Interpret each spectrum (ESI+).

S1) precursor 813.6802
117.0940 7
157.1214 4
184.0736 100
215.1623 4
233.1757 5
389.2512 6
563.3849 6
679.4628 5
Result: Level 3: SM 42:2;O2 | C47H93N2O6P | [M+H]+. Elutes at 585 s.
Fragment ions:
- 157.1214 C9H17O2+
- 184.0736 C5H15NO4P+

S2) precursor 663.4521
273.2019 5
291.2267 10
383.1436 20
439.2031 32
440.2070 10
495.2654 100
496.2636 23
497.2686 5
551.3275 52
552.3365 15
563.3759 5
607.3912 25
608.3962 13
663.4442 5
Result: C42H63O4P, seen as [M+H]+. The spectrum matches Tris(2,4-di-tert-butylphenyl)phosphate, c1(OP(=O)(Oc2ccc(C(C)(C)C)cc2C(C)(C)C)Oc2ccc(C(C)(C)C)cc2C(C)(C)C)ccc(C(C)(C)C)cc1C(C)(C)C (MSI level 2). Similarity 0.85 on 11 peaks. Elutes at 669 s.
Fragment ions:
- 439.2031 C26H32O4P+
- 495.2654 C30H40O4P+
- 551.3275 C34H48O4P+
- 552.3365 C34H49O4P+•
- 607.3912 C38H56O4P+ (loss of C4H8)
- 608.3962 C38H57O4P+•

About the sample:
Acquired on: maXis
This injection: method: positive ESI, C18 RP-UPLC, maXis Impact, methanol blank; run type: blank
Keywords: breast milk, GNPS, SEED CMI
Repository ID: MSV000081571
